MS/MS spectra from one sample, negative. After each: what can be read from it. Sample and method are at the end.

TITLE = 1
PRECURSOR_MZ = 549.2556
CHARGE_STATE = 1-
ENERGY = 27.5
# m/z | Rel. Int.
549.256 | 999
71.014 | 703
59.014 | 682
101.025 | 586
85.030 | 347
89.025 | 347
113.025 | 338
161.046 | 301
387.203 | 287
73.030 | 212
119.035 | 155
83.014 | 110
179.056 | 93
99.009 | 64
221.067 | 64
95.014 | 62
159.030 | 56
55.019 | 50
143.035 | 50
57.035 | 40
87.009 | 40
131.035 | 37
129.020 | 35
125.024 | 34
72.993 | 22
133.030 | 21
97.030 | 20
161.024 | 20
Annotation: Ion formula C25H41O13-; adduct and structure open.
Assigned peaks: 55.019 C3H3O-; 57.035 C3H5O-; 59.014 C2H3O2-; 71.014 C3H3O2-; 73.030 C3H5O2-; 83.014 C4H3O2-; 85.030 C4H5O2-; 87.009 C3H3O3-; 89.025 C3H5O3-; 95.014 C5H3O2-; 99.009 C4H3O3-; 101.025 C4H5O3-; 113.025 C5H5O3-; 119.035 C4H7O4-; 125.024 C6H5O3-; 129.020 C5H5O4-; 131.035 C5H7O4-; 143.035 C6H7O4-; 159.030 C6H7O5-; 161.046 C6H9O5-; 179.056 C6H11O6-; 221.067 C8H13O7-; 387.203 C19H31O8- loss of C6H10O5; 549.256 precursor

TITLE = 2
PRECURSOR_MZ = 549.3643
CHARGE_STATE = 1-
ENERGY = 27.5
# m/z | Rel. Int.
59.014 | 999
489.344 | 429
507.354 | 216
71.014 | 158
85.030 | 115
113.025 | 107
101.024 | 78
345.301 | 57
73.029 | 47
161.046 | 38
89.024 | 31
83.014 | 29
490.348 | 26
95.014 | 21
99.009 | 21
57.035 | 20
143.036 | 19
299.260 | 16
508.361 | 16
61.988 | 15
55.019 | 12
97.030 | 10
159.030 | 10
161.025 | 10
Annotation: Ion formula C28H53O10-; adduct and structure open.
Assigned peaks: 59.014 C2H3O2-; 71.014 C3H3O2-; 73.029 C3H5O2-; 85.030 C4H5O2-; 101.024 C4H5O3-; 113.025 C5H5O3-; 345.301 C20H41O4-; 489.344 C26H49O8- loss of C2H4O2; 507.354 C26H51O9- loss of C2H2O

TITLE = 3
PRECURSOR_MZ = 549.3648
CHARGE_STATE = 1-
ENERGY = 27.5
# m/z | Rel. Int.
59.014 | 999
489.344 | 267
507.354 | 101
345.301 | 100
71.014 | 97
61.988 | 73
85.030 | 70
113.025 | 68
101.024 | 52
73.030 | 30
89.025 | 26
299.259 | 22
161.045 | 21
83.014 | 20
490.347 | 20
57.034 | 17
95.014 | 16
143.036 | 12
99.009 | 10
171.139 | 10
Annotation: Ion formula C28H53O10-; adduct and structure open.
Assigned peaks: 59.014 C2H3O2-; 71.014 C3H3O2-; 85.030 C4H5O2-; 101.024 C4H5O3-; 113.025 C5H5O3-; 345.301 C20H41O4-; 489.344 C26H49O8- loss of C2H4O2; 507.354 C26H51O9- loss of C2H2O

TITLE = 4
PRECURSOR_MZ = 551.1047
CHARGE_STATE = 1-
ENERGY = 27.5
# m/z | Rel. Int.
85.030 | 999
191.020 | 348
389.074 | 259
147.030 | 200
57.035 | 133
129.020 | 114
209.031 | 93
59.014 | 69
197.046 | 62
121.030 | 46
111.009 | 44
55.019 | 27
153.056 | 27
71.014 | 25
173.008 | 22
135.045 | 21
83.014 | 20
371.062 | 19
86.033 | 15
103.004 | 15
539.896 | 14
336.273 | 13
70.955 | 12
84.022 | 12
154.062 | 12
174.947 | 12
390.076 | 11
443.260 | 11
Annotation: C24H23O15-; most likely C24H24O15 as [M-H]-. No structure assigned. Likely class: Organooxygen compounds.
Chance of each structure for C24H24O15 [M-H]-: COc1cc(C(=O)OC(C(=O)O)C(O)C(O)C(OC(=O)C=Cc2ccc(O)c(O)c2)C(=O)O)cc(OC)c1O (in silico) (0.08); COc1cc(C(=O)OC(C(=O)O)C(O)C(OC(=O)C=Cc2ccc(O)c(O)c2)C(O)C(=O)O)cc(OC)c1O (in silico) (0.03); COc1cc(C(=O)OC(C(O)C(=O)O)C(O)C(OC(=O)C=Cc2ccc(O)c(O)c2)C(=O)O)cc(OC)c1O (in silico) (0.03); not listed (0.86)
Assigned peaks: 57.035 C3H5O-; 59.014 C2H3O2-; 85.030 C4H5O2-; 111.009 C5H3O3-; 121.030 C7H5O2-; 129.020 C5H5O4-; 147.030 C5H7O5-; 191.020 C6H7O7-; 197.046 C9H9O5-; 209.031 C6H9O8-; 389.074 C15H17O12- loss of C9H6O3

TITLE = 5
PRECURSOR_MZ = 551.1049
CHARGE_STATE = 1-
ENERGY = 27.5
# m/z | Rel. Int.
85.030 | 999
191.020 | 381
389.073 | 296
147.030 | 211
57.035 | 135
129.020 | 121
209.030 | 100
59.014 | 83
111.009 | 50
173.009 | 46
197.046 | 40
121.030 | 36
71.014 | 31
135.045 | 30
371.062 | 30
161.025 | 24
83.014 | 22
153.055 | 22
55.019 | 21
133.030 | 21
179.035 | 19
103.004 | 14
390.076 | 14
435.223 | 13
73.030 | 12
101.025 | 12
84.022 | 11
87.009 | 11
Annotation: C24H23O15-; most likely C24H24O15 as [M-H]-. No structure assigned. Likely class: Organooxygen compounds.
Chance of each structure for C24H24O15 [M-H]-: COc1cc(C(=O)OC(C(=O)O)C(O)C(O)C(OC(=O)C=Cc2ccc(O)c(O)c2)C(=O)O)cc(OC)c1O (in silico) (0.08); COc1cc(C(=O)OC(C(=O)O)C(O)C(OC(=O)C=Cc2ccc(O)c(O)c2)C(O)C(=O)O)cc(OC)c1O (in silico) (0.03); COc1cc(C(=O)OC(C(O)C(=O)O)C(O)C(OC(=O)C=Cc2ccc(O)c(O)c2)C(=O)O)cc(OC)c1O (in silico) (0.03); not listed (0.86)
Assigned peaks: 57.035 C3H5O-; 59.014 C2H3O2-; 85.030 C4H5O2-; 111.009 C5H3O3-; 129.020 C5H5O4-; 147.030 C5H7O5-; 173.009 C6H5O6-; 191.020 C6H7O7-; 197.046 C9H9O5-; 209.030 C6H9O8-; 389.073 C15H17O12- loss of C9H6O3

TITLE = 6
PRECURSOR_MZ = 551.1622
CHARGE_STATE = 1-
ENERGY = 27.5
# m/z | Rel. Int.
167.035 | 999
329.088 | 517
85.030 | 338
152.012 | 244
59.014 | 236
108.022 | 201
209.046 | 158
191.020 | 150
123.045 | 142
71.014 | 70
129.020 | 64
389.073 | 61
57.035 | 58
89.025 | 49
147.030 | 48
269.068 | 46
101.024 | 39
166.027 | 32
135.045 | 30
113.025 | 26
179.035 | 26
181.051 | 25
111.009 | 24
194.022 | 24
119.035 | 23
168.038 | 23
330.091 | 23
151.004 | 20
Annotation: Ion formula C22H31O16-; adduct and structure open.
Assigned peaks: 57.035 C3H5O-; 59.014 C2H3O2-; 71.014 C3H3O2-; 85.030 C4H5O2-; 89.025 C3H5O3-; 108.022 C6H4O2-•; 123.045 C7H7O2-; 129.020 C5H5O4-; 147.030 C5H7O5-; 152.012 C7H4O4-•; 167.035 C8H7O4-; 191.020 C6H7O7-; 209.046 C10H9O5-; 269.068 C12H13O7-; 329.088 C14H17O9-; 389.073 C15H17O12- loss of C7H14O4

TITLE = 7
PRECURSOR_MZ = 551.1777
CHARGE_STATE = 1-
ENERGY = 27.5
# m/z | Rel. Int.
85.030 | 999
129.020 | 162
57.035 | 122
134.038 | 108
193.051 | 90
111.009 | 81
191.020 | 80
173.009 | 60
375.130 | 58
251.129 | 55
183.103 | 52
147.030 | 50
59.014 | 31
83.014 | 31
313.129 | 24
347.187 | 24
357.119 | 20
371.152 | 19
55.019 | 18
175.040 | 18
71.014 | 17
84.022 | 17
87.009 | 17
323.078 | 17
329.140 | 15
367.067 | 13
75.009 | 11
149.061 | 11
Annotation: Ion formula C26H31O13-; adduct and structure open.
Assigned peaks: 57.035 C3H5O-; 85.030 C4H5O2-; 111.009 C5H3O3-; 129.020 C5H5O4-; 134.038 C8H6O2-•; 147.030 C5H7O5-; 173.009 C6H5O6-; 183.103 C10H15O3-; 191.020 C6H7O7-; 193.051 C10H9O4-; 251.129 C14H19O4-; 375.130 C16H23O10- loss of C10H8O3

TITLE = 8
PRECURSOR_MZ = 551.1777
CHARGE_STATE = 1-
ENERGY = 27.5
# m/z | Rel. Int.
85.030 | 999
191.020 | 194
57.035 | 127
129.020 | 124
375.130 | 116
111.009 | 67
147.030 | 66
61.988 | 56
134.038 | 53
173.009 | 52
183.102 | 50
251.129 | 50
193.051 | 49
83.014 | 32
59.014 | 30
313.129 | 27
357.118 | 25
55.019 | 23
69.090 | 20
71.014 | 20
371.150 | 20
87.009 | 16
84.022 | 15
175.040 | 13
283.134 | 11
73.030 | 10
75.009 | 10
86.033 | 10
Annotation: C26H31O13-; most likely C26H32O13 as [M-H]-. No structure assigned.
Assigned peaks: 57.035 C3H5O-; 85.030 C4H5O2-; 111.009 C5H3O3-; 129.020 C5H5O4-; 147.030 C5H7O5-; 173.009 C6H5O6-; 183.102 C10H15O3-; 191.020 C6H7O7-; 193.051 C10H9O4-; 251.129 C14H19O4-; 375.130 C16H23O10- loss of C10H8O3

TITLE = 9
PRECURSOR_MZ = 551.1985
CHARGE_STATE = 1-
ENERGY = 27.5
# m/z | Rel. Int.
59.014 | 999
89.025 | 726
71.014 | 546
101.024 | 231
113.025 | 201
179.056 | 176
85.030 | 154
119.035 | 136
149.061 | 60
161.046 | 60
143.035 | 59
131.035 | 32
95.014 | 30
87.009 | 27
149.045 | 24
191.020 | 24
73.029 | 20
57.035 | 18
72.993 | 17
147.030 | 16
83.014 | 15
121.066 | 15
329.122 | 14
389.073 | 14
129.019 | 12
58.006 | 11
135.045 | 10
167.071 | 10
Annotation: Precursor ion composition C23H35O15-; no structure assigned.
Assigned peaks: 59.014 C2H3O2-; 71.014 C3H3O2-; 85.030 C4H5O2-; 89.025 C3H5O3-; 101.024 C4H5O3-; 113.025 C5H5O3-; 119.035 C4H7O4-; 143.035 C6H7O4-; 149.061 C9H9O2-; 161.046 C6H9O5-; 179.056 C6H11O6-

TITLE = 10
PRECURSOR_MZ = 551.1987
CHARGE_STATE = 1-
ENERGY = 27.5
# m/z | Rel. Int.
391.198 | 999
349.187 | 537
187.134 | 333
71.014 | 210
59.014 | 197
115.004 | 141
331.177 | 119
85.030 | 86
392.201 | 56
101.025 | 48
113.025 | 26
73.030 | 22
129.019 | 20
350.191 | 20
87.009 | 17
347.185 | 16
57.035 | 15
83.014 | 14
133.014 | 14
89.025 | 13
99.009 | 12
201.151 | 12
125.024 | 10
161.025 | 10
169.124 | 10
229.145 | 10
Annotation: Tentative composition C23H35O15-.
Assigned peaks: 59.014 C2H3O2-; 71.014 C3H3O2-; 85.030 C4H5O2-; 101.025 C4H5O3-; 115.004 C4H3O4-; 187.134 C10H19O3-; 331.177 C16H27O7-; 349.187 C16H29O8-; 391.198 C18H31O9- loss of C5H4O6

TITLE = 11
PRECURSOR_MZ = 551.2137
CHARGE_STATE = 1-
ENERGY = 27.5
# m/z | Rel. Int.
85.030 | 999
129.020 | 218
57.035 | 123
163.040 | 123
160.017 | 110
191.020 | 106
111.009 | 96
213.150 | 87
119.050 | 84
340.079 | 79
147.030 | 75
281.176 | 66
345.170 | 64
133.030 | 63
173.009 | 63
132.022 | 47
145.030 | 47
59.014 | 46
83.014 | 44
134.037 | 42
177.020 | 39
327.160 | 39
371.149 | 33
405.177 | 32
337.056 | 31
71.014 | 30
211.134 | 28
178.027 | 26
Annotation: Tentative composition C27H35O12-.
Assigned peaks: 57.035 C3H5O-; 59.014 C2H3O2-; 83.014 C4H3O2-; 85.030 C4H5O2-; 111.009 C5H3O3-; 119.050 C8H7O-; 129.020 C5H5O4-; 133.030 C8H5O2-; 145.030 C9H5O2-; 147.030 C5H7O5-; 163.040 C9H7O3-; 173.009 C6H5O6-; 191.020 C6H7O7-; 213.150 C12H21O3-; 281.176 C16H25O4-; 345.170 C20H25O5-

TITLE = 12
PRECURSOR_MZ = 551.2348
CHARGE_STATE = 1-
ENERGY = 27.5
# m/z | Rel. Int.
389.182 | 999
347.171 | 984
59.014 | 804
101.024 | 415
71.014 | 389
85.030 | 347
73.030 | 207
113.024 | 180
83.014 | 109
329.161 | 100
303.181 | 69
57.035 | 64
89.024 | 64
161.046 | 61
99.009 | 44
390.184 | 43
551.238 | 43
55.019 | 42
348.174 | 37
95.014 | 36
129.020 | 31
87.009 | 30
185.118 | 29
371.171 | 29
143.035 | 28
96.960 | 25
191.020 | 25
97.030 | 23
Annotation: C24H39O14-; most likely C24H40O14 as [M-H]-. No structure assigned.
Assigned peaks: 55.019 C3H3O-; 57.035 C3H5O-; 59.014 C2H3O2-; 71.014 C3H3O2-; 73.030 C3H5O2-; 83.014 C4H3O2-; 85.030 C4H5O2-; 89.024 C3H5O3-; 99.009 C4H3O3-; 101.024 C4H5O3-; 113.024 C5H5O3-; 161.046 C6H9O5-; 303.181 C15H27O6-; 329.161 C16H25O7-; 347.171 C16H27O8-; 389.182 C18H29O9- loss of C6H10O5; 551.238 precursor

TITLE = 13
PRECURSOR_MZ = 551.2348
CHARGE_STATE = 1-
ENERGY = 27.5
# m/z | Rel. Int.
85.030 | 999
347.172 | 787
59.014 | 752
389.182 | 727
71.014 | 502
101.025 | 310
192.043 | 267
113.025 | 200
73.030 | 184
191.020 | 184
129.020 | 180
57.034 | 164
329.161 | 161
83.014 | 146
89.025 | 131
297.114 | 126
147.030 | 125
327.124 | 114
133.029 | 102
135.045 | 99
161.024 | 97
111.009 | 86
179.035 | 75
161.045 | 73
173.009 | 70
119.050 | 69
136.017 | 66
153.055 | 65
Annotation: Ion formula C24H39O14-; adduct and structure open.
Assigned peaks: 57.034 C3H5O-; 59.014 C2H3O2-; 71.014 C3H3O2-; 73.030 C3H5O2-; 83.014 C4H3O2-; 85.030 C4H5O2-; 89.025 C3H5O3-; 101.025 C4H5O3-; 111.009 C5H3O3-; 113.025 C5H5O3-; 119.050 C8H7O-; 129.020 C5H5O4-; 133.029 C8H5O2-; 135.045 C8H7O2-; 147.030 C5H7O5-; 153.055 C8H9O3-; 161.024 C9H5O3-; 161.045 C6H9O5-; 173.009 C6H5O6-; 179.035 C9H7O4-; 191.020 C6H7O7-; 192.043 C10H8O4-•; 297.114 C18H17O4-; 329.161 C16H25O7-; 347.172 C16H27O8-; 389.182 C18H29O9- loss of C6H10O5

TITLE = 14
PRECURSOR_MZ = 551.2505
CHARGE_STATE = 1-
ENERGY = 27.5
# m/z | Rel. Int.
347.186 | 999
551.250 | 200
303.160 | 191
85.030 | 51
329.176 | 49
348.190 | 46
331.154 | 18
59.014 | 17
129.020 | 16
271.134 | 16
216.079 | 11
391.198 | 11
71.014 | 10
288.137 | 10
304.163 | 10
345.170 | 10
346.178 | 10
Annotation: C28H39O11-; most likely C28H40O11 as [M-H]-. No structure assigned. Likely class: Prenol lipids.
Assigned peaks: 85.030 C4H5O2-; 303.160 C18H23O4-; 329.176 C20H25O4-; 347.186 C20H27O5-; 551.250 precursor

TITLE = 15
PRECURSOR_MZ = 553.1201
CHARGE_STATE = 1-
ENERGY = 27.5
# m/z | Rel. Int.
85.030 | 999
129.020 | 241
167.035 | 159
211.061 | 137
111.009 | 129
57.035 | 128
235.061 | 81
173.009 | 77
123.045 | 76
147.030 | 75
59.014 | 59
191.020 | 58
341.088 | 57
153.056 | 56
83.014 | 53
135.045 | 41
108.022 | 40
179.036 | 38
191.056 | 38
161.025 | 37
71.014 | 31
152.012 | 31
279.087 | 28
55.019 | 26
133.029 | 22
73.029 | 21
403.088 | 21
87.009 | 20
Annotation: C24H25O15-; most likely C24H26O15 as [M-H]-. No structure assigned.
Assigned peaks: 57.035 C3H5O-; 59.014 C2H3O2-; 83.014 C4H3O2-; 85.030 C4H5O2-; 111.009 C5H3O3-; 123.045 C7H7O2-; 129.020 C5H5O4-; 135.045 C8H7O2-; 147.030 C5H7O5-; 153.056 C8H9O3-; 167.035 C8H7O4-; 173.009 C6H5O6-; 191.020 C6H7O7-; 211.061 C10H11O5-; 235.061 C12H11O5-; 341.088 C15H17O9-

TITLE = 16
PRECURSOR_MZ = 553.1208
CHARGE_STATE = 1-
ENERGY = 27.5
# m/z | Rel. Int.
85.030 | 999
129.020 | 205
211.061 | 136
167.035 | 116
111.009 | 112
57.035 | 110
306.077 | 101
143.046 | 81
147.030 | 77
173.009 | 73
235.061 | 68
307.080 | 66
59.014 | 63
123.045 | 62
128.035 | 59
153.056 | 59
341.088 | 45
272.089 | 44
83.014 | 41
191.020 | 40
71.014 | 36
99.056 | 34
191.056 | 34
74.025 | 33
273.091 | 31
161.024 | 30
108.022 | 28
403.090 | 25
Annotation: C24H25O15-; most likely C24H26O15 as [M-H]-. No structure assigned.
Assigned peaks: 57.035 C3H5O-; 59.014 C2H3O2-; 83.014 C4H3O2-; 85.030 C4H5O2-; 111.009 C5H3O3-; 123.045 C7H7O2-; 129.020 C5H5O4-; 147.030 C5H7O5-; 153.056 C8H9O3-; 167.035 C8H7O4-; 173.009 C6H5O6-; 191.020 C6H7O7-; 211.061 C10H11O5-; 235.061 C12H11O5-; 341.088 C15H17O9-

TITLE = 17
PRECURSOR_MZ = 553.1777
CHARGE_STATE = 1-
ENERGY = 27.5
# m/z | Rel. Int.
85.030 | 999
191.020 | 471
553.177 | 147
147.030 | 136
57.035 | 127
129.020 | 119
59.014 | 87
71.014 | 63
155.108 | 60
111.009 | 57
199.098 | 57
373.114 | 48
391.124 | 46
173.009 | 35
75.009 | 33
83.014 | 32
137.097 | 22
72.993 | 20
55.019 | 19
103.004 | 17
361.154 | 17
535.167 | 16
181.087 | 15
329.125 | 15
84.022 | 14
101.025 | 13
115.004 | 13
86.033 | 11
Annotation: Ion formula C22H33O16-; adduct and structure open.
Assigned peaks: 57.035 C3H5O-; 59.014 C2H3O2-; 71.014 C3H3O2-; 85.030 C4H5O2-; 111.009 C5H3O3-; 129.020 C5H5O4-; 147.030 C5H7O5-; 155.108 C9H15O2-; 191.020 C6H7O7-; 199.098 C10H15O4-; 373.114 C16H21O10- loss of C6H12O6; 553.177 precursor

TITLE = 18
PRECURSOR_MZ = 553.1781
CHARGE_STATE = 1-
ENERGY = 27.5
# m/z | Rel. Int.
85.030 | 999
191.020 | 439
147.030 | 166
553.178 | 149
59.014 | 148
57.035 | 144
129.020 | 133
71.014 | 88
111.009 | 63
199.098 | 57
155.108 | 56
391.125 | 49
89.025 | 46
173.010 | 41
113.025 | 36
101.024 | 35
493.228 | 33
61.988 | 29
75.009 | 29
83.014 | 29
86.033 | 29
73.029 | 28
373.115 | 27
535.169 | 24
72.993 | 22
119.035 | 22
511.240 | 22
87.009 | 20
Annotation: Ion formula C22H33O16-; adduct and structure open.
Assigned peaks: 57.035 C3H5O-; 59.014 C2H3O2-; 71.014 C3H3O2-; 85.030 C4H5O2-; 89.025 C3H5O3-; 111.009 C5H3O3-; 129.020 C5H5O4-; 147.030 C5H7O5-; 155.108 C9H15O2-; 173.010 C6H5O6-; 191.020 C6H7O7-; 199.098 C10H15O4-; 391.125 C16H23O11- loss of C6H10O5; 553.178 precursor

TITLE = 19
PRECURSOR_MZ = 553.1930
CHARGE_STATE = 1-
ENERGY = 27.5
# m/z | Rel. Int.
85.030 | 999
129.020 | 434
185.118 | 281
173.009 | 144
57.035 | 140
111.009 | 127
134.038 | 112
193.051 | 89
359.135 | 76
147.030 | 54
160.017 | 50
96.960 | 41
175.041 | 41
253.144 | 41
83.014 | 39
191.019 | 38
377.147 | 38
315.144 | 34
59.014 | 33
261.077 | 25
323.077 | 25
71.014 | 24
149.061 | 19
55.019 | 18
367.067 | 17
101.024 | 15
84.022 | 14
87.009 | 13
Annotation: C26H33O13-; most likely C26H34O13 as [M-H]-. No structure assigned.
Assigned peaks: 57.035 C3H5O-; 85.030 C4H5O2-; 111.009 C5H3O3-; 129.020 C5H5O4-; 134.038 C8H6O2-•; 147.030 C5H7O5-; 173.009 C6H5O6-; 175.041 C10H7O3-; 185.118 C10H17O3-; 193.051 C10H9O4-; 253.144 C14H21O4-; 359.135 C16H23O9- loss of C10H10O4

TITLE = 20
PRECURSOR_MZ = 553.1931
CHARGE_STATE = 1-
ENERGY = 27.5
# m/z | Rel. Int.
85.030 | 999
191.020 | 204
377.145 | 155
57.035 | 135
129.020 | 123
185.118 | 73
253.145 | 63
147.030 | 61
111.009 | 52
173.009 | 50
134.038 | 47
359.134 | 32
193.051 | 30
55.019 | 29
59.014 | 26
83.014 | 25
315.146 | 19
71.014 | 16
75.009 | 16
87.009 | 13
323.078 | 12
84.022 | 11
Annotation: C26H33O13-; most likely C26H34O13 as [M-H]-. No structure assigned.
Assigned peaks: 57.035 C3H5O-; 85.030 C4H5O2-; 111.009 C5H3O3-; 129.020 C5H5O4-; 147.030 C5H7O5-; 173.009 C6H5O6-; 185.118 C10H17O3-; 191.020 C6H7O7-; 253.145 C14H21O4-; 377.145 C16H25O10- loss of C10H8O3

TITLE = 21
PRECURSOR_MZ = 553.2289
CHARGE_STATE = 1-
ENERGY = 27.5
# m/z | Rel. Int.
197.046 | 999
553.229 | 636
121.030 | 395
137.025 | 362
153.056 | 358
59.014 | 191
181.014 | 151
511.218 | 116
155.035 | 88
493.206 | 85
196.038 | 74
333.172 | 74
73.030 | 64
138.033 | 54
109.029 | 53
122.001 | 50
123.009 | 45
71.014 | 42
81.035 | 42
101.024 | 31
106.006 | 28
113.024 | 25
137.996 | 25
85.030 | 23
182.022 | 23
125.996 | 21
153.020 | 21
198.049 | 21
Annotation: C27H37O12-; most likely C27H38O12 as [M-H]-. No structure assigned.
Assigned peaks: 59.014 C2H3O2-; 71.014 C3H3O2-; 73.030 C3H5O2-; 81.035 C5H5O-; 109.029 C6H5O2-; 121.030 C7H5O2-; 137.025 C7H5O3-; 153.056 C8H9O3-; 155.035 C7H7O4-; 181.014 C8H5O5-; 197.046 C9H9O5-; 333.172 C19H25O5-; 511.218 C25H35O11- loss of C2H2O; 553.229 precursor

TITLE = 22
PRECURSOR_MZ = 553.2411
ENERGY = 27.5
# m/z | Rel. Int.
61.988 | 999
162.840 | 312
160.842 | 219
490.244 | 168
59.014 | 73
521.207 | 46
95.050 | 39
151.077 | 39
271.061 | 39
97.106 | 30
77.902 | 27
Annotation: No confident match or formula.

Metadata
Study organism: Leonurus japonicus
Mass spectrometer: Q Exactive
Study: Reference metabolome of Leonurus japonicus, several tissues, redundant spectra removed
